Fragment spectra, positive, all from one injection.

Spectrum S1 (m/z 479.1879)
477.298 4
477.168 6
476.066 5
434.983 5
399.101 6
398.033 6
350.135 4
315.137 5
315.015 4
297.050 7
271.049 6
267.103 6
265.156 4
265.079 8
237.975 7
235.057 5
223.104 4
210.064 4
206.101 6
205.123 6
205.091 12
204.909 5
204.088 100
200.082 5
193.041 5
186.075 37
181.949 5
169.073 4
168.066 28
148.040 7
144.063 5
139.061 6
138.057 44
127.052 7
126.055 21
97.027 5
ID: Ion formula C19H31N2O12+; adduct and structure open. Likely class: Organooxygen compounds. (p = 1.00). RT 0.7 min.
Possible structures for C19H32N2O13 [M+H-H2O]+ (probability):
- (NAG)(NAM)-None, CC(=O)NC1C(OC2C(CO)OC(O)C(NC(C)=O)C2OC(C)C(=O)O)OC(CO)C(O)C1O 0.24
- beta-MurNAc-(1->4)-GlcpNAc, CC(=O)NC1C(O)OC(CO)C(OC2OC(CO)C(O)C(OC(C)C(=O)O)C2NC(C)=O)C1O 0.04
- none of these 0.72
Peaks:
- 97.027 = C5H5O2+
- 126.055 = C6H8NO2+
- 168.066 = C8H10NO3+
- 186.075 = C8H12NO4+
- 204.088 = C11H12N2O2+•
- 206.101 = C8H16NO5+
- 267.103 = C17H15O3+
- 399.101 = C16H19N2O10+ (C3H12O2 lost)

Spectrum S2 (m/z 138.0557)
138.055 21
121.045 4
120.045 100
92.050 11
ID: Ion formula C7H8NO2+; adduct and structure open. (p = 1.00). RT 2.1 min.
Peaks:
- 92.050 = C6H6N+ (CH2O2 lost)
- 120.045 = C7H6NO+ (H2O lost)
- 138.055 = C7H8NO2+ (precursor)

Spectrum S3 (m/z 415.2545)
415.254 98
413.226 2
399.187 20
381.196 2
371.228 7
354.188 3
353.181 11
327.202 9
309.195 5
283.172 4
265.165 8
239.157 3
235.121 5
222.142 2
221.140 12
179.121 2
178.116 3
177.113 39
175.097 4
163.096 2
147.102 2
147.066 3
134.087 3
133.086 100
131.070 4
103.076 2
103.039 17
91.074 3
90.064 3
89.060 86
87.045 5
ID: Ion formula C18H39O10+; adduct and structure open. (p = 0.99). RT 2.6 min.
Peaks:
- 87.045 = C4H7O2+
- 89.060 = C4H9O2+
- 103.039 = C4H7O3+
- 131.070 = C6H11O3+
- 175.097 = C8H15O4+
- 265.165 = C12H25O6+
- 327.202 = C14H31O8+ (C4H8O2 lost)
- 353.181 = C15H29O9+ (C3H10O lost)
- 371.228 = C16H35O9+ (C2H4O lost)
- 415.254 = C18H39O10+ (precursor)

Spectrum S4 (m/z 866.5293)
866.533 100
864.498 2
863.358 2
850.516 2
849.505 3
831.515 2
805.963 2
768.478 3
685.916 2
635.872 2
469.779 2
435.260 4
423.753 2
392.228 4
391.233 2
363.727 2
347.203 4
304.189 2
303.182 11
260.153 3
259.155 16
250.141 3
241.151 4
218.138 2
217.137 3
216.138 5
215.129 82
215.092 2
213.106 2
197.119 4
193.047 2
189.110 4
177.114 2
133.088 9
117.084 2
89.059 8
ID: Ion formula C39H80NO19+; adduct and structure open. (p = 0.96). RT 4.1 min.
Peaks:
- 89.059 = C4H9O2+
- 215.129 = C14H17NO+•
- 216.138 = C14H18NO+
- 259.155 = C16H21NO2+•
- 303.182 = C18H25NO3+•
- 392.228 = C18H34NO8+
- 435.260 = C21H39O9+
- 866.533 = C39H80NO19+ (precursor)

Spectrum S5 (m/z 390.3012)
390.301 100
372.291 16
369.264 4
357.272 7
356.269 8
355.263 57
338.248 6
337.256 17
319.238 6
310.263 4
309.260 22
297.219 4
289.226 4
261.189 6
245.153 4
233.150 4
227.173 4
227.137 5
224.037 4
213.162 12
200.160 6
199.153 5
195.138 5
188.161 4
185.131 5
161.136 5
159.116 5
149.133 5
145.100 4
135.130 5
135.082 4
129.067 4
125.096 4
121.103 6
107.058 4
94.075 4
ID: Ion formula C24H40NO3+; adduct and structure open. Likely class: Steroids and steroid derivatives. (p = 0.99). RT 4.1 min.
Possible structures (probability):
- CC1(C2CCC3C4CC=C5CC(O)CCC5(C)C4CCC32C)CCC(=O)O1 as [M+NH4]+ 0.06
- CC(CCC(=O)O)C1CCC2C3CCC4CCCC(N)C4(C)C3CC(=O)C12C as [M+H]+ 0.06
- CC(CCC(=O)O)C1C(N)CC2C3CCC4CCCCC4(C)C3CC(=O)C21C as [M+H]+ 0.04
- none of these 0.84
Peaks:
- 125.096 = C8H13O+
- 149.133 = C11H17+
- 159.116 = C12H15+
- 185.131 = C14H17+
- 195.138 = C12H19O2+
- 213.162 = C16H21+
- 245.153 = C16H21O2+
- 297.219 = C21H29O+ (C3H11NO2 lost)
- 338.248 = C23H32NO+ (CH8O2 lost)
- 355.263 = C24H35O2+ (H2O + NH3 lost)
- 372.291 = C24H38NO2+ (H2O lost)
- 390.301 = C24H40NO3+ (precursor)

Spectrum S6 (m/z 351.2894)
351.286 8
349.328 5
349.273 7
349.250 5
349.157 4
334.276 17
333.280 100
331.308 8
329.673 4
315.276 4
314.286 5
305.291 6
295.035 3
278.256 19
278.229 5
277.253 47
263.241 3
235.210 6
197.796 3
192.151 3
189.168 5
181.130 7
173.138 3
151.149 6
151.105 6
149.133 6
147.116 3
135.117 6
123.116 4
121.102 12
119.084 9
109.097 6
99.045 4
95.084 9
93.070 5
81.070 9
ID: Ion formula C22H39O3+; adduct and structure open. (p = 0.99). RT 7.2 min.
Peaks:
- 81.070 = C6H9+
- 93.070 = C7H9+
- 135.117 = C10H15+
- 149.133 = C11H17+
- 277.253 = C19H33O+ (C3H6O2 lost)
- 333.280 = C22H37O2+ (H2O lost)
- 351.286 = C22H39O3+ (precursor)

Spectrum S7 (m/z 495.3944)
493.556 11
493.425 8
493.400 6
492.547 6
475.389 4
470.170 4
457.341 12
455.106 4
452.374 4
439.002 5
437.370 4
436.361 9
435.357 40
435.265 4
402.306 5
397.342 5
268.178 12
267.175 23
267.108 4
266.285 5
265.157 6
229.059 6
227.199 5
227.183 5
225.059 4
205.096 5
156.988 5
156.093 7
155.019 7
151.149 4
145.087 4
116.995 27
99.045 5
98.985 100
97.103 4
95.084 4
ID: No confident match or formula. RT 8.8 min.

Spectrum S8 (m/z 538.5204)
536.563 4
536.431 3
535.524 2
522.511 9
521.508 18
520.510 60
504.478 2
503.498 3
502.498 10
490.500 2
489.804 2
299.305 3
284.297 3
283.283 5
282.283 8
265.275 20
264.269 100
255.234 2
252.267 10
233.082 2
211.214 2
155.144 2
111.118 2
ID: Lipid Cer 18:1;O2/16:0 (C34H67NO3, [M+H]+), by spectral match. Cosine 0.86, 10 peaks. RT 9.9 min.
Peaks:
- 252.267 = C17H34N+
- 264.269 = C18H34N+
- 490.500 = C33H64NO+ (CH4O2 lost)
- 502.498 = C34H64NO+ (2 H2O lost)
- 520.510 = C34H66NO2+ (H2O lost)

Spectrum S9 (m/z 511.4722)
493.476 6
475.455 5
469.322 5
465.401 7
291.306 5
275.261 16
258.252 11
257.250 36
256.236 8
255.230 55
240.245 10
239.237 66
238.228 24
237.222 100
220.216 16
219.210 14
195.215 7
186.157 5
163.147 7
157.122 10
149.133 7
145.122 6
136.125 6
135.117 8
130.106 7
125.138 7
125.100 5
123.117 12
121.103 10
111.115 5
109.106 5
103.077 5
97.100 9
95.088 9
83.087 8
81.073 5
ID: Ion formula C32H63O4+; adduct and structure open. (p = 0.99). RT 10.2 min.
Peaks:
- 97.100 = C7H13+
- 123.117 = C9H15+
- 135.117 = C10H15+
- 145.122 = C8H17O2+
- 149.133 = C11H17+
- 157.122 = C9H17O2+
- 163.147 = C12H19+
- 219.210 = C16H27+
- 237.222 = C16H29O+
- 239.237 = C16H31O+
- 255.230 = C16H31O2+

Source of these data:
Organism or sample type: Homo sapiens
Mass spectrometer: maXis
Study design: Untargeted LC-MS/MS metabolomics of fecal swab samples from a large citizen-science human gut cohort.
Clinical group: unhealthy (not otherwise specified)
Material: feces
Extract: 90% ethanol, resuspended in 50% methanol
Title: AmericanGut3K dataset
Accession: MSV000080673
